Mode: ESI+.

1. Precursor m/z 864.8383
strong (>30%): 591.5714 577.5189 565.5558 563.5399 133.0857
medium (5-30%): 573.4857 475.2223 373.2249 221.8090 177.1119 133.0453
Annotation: Ion formula probably C55H110NO5+. RT = 849 s CE 35.
Annotated peaks: m/z 563.5399 C37H71O3+; m/z 565.5558 C37H73O3+; m/z 591.5714 C39H75O3+

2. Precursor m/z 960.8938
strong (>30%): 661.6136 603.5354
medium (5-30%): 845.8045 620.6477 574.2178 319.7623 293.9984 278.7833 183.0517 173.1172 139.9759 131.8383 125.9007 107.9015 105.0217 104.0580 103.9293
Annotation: [M+NH4]+ of TG 58:2, C61H114O6 (rule-based lipid annotation). RT = 856 s CE 35.
Annotated peaks: m/z 173.1172 C9H17O3+; m/z 183.0517 C8H9NO4+•; m/z 603.5354 C39H71O4+; m/z 661.6136 C43H81O4+

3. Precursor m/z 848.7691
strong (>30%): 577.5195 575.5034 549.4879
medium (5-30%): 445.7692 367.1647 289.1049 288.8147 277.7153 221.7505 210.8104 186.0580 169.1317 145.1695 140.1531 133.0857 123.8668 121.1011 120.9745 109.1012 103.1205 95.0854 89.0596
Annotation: Level 3: TG 50:2 | C53H98O6 | [M+NH4]+. RT = 848 s CE 35.
Annotated peaks: m/z 95.0854 C7H11+; m/z 109.1012 C8H13+; m/z 121.1011 C9H13+; m/z 549.4879 C35H65O4+; m/z 575.5034 C37H67O4+; m/z 577.5195 C37H69O4+

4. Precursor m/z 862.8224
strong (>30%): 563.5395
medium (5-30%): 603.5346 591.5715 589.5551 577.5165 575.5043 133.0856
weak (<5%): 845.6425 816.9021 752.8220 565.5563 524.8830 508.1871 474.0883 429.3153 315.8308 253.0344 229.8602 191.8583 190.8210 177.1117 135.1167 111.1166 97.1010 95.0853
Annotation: Ion formula probably C55H108NO5+. RT = 821 s CE 35.
Annotated peaks: m/z 563.5395 C37H71O3+; m/z 577.5165 C37H69O4+; m/z 589.5551 C39H73O3+; m/z 591.5715 C39H75O3+

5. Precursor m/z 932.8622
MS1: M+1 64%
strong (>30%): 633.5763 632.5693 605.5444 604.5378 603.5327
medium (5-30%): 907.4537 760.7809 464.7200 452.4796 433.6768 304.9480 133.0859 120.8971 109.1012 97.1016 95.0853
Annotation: [M+NH4]+ of TG 56:2, C59H110O6 (rule-based lipid annotation). RT = 806 s CE 35.
Annotated peaks: m/z 95.0853 C7H11+; m/z 97.1016 C7H13+; m/z 109.1012 C8H13+; m/z 603.5327 C39H71O4+

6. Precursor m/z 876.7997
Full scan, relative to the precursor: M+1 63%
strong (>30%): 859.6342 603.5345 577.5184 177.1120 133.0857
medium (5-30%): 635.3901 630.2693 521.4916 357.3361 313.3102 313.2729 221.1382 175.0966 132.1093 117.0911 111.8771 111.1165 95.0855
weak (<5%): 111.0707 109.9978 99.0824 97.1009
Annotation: Lipid: TG 52:2 (C55H102O6, [M+NH4]+). Only the total of carbons and double bonds is known. RT = 855 s CE 35.
Annotated peaks: m/z 95.0855 C7H11+; m/z 97.1009 C7H13+; m/z 111.1165 C8H15+; m/z 117.0911 C6H13O2+; m/z 175.0966 C8H15O4+; m/z 313.2729 C19H37O3+; m/z 313.3102 C20H41O2+; m/z 357.3361 C22H45O3+; m/z 521.4916 C34H65O3+; m/z 577.5184 C37H69O4+; m/z 603.5345 C39H71O4+

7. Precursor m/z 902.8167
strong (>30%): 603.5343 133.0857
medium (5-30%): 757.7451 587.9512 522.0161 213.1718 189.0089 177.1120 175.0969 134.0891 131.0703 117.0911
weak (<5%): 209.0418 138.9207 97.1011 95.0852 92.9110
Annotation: Likely formula C57H104O6 ([M+NH4]+, ion C57H108NO6+). Confidence 0.95. RT = 873 s CE 35.
Annotated peaks: m/z 95.0852 C7H11+; m/z 117.0911 C6H13O2+; m/z 131.0703 C6H11O3+; m/z 175.0969 C8H15O4+; m/z 603.5343 C39H71O4+

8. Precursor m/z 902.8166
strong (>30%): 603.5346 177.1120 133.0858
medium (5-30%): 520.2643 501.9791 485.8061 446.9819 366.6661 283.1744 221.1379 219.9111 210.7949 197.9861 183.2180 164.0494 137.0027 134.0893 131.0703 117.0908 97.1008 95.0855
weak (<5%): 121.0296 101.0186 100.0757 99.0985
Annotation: Likely formula C57H104O6 ([M+NH4]+, ion C57H108NO6+). Likely class: Glycerolipids. Confidence 0.92. RT = 858 s CE 35.
Annotated peaks: m/z 95.0855 C7H11+; m/z 97.1008 C7H13+; m/z 117.0908 C6H13O2+; m/z 131.0703 C6H11O3+; m/z 603.5346 C39H71O4+

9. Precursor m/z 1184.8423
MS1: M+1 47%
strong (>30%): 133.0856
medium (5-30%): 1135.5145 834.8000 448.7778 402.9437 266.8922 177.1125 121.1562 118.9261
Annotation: No annotation. RT = 852 s CE 35.

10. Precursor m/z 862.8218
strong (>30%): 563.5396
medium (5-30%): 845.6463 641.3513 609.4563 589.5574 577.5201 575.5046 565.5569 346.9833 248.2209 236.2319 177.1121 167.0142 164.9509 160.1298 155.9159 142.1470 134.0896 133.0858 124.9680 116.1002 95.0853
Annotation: Ion formula probably C55H108NO5+. RT = 824 s CE 35.
Annotated peaks: m/z 95.0853 C7H11+; m/z 248.2209 C13H30NO3+; m/z 563.5396 C37H71O3+; m/z 565.5569 C37H73O3+; m/z 577.5201 C37H69O4+

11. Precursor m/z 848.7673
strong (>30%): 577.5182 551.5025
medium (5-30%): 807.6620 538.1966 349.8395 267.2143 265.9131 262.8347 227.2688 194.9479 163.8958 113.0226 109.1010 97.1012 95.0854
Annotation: Ion formula probably C53H102NO6+. RT = 815 s CE 35.
Annotated peaks: m/z 95.0854 C7H11+; m/z 97.1012 C7H13+; m/z 109.1010 C8H13+; m/z 113.0226 C5H5O3+; m/z 551.5025 C35H67O4+; m/z 577.5182 C37H69O4+

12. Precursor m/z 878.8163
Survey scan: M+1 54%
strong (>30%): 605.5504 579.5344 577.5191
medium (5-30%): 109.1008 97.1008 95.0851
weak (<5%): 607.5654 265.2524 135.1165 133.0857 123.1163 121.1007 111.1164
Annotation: [M+NH4]+ of TG 52:1, C55H104O6 (rule-based lipid annotation). Only the total of carbons and double bonds is known. RT = 808 s CE 35.
Annotated peaks: m/z 95.0851 C7H11+; m/z 97.1008 C7H13+; m/z 109.1008 C8H13+; m/z 265.2524 C18H33O+; m/z 577.5191 C37H69O4+; m/z 579.5344 C37H71O4+; m/z 605.5504 C39H73O4+

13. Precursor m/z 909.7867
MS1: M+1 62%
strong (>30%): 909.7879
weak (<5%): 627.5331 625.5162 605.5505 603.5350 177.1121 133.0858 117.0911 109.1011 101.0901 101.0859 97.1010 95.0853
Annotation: Likely formula C57H106O6 ([M+Na]+, ion C57H106NaO6+). Confidence 0.91. RT = 808 s CE 35.
Annotated peaks: m/z 95.0853 C7H11+; m/z 97.1010 C7H13+; m/z 109.1011 C8H13+; m/z 117.0911 C6H13O2+; m/z 603.5350 C39H71O4+; m/z 605.5505 C39H73O4+; m/z 625.5162 C39H70NaO4+; m/z 909.7879 C57H106NaO6+ precursor

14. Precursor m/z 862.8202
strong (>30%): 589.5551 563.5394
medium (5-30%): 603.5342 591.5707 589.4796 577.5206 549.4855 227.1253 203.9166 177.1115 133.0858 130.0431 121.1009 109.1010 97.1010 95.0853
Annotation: Ion formula probably C55H108NO5+. RT = 814 s CE 35.
Annotated peaks: m/z 95.0853 C7H11+; m/z 97.1010 C7H13+; m/z 109.1010 C8H13+; m/z 121.1009 C9H13+; m/z 549.4855 C35H65O4+; m/z 563.5394 C37H71O3+; m/z 577.5206 C37H69O4+; m/z 589.5551 C39H73O3+; m/z 591.5707 C39H75O3+

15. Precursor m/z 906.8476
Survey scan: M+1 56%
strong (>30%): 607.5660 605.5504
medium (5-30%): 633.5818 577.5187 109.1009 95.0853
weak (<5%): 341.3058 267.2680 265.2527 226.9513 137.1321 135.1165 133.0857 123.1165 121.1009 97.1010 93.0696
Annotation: Level 3: TG 54:1 | C57H108O6 | [M+NH4]+. RT = 833 s CE 35.
Annotated peaks: m/z 95.0853 C7H11+; m/z 97.1010 C7H13+; m/z 109.1009 C8H13+; m/z 577.5187 C37H69O4+; m/z 605.5504 C39H73O4+; m/z 607.5660 C39H75O4+; m/z 633.5818 C41H77O4+

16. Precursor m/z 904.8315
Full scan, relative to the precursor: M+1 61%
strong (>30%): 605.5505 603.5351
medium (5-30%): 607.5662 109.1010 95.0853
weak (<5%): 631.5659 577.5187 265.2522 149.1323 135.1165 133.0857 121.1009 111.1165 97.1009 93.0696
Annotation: Lipid: TG 54:2 (C57H106O6, [M+NH4]+). Sum composition; the individual chains are not resolved. RT = 807 s CE 35.
Annotated peaks: m/z 95.0853 C7H11+; m/z 109.1010 C8H13+; m/z 121.1009 C9H13+; m/z 135.1165 C10H15+; m/z 265.2522 C18H33O+; m/z 603.5351 C39H71O4+; m/z 605.5505 C39H73O4+; m/z 607.5662 C39H75O4+; m/z 631.5659 C41H75O4+

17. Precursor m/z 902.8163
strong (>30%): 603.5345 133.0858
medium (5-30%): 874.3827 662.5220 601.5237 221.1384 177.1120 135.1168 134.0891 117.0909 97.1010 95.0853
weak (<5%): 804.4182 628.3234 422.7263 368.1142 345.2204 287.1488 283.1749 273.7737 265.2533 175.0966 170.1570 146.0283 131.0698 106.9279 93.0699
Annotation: Likely formula C57H104O6 ([M+NH4]+, ion C57H108NO6+). Confidence 0.93. RT = 848 s CE 35.
Annotated peaks: m/z 95.0853 C7H11+; m/z 97.1010 C7H13+; m/z 117.0909 C6H13O2+; m/z 131.0698 C6H11O3+; m/z 135.1168 C10H15+; m/z 265.2533 C18H33O+; m/z 287.1488 C14H23O6+; m/z 345.2204 C25H29O+; m/z 603.5345 C39H71O4+

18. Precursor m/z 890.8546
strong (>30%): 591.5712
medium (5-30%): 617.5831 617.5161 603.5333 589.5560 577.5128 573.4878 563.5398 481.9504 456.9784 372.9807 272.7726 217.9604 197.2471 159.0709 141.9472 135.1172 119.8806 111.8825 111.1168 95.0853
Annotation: Likely formula C57H108O5 ([M+NH4]+, ion C57H112NO5+). Confidence 1.00. RT = 844 s CE 35.
Annotated peaks: m/z 95.0853 C7H11+; m/z 111.1168 C8H15+; m/z 135.1172 C10H15+; m/z 563.5398 C37H71O3+; m/z 589.5560 C39H73O3+; m/z 591.5712 C39H75O3+; m/z 617.5831 C41H77O3+

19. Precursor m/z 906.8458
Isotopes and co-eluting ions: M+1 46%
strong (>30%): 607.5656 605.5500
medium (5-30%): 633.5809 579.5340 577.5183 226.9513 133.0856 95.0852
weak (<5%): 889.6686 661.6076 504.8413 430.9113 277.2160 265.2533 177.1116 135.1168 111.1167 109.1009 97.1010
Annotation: Lipid: TG 54:1 (C57H108O6, [M+NH4]+). RT = 827 s CE 35.
Annotated peaks: m/z 95.0852 C7H11+; m/z 109.1009 C8H13+; m/z 577.5183 C37H69O4+; m/z 579.5340 C37H71O4+; m/z 605.5500 C39H73O4+; m/z 607.5656 C39H75O4+; m/z 633.5809 C41H77O4+

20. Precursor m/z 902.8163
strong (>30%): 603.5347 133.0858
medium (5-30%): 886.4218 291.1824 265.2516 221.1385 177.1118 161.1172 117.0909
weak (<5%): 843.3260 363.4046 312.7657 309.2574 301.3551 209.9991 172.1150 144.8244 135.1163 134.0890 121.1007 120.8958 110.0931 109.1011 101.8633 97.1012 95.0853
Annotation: Likely formula C57H104O6 ([M+NH4]+, ion C57H108NO6+). Confidence 0.93. RT = 830 s CE 35.
Annotated peaks: m/z 117.0909 C6H13O2+; m/z 121.1007 C9H13+; m/z 161.1172 C8H17O3+; m/z 265.2516 C18H33O+; m/z 309.2574 C23H33+; m/z 603.5347 C39H71O4+

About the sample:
Source: Homo sapiens
Mass spectrometer: Obitrap ID-X Tribrid
Material: tibial bone
Method: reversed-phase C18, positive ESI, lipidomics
Decomposition stage: Fresh
Clinical group: deceased body donor
Time: 2-10 days (fresh, pre-placement)
Project: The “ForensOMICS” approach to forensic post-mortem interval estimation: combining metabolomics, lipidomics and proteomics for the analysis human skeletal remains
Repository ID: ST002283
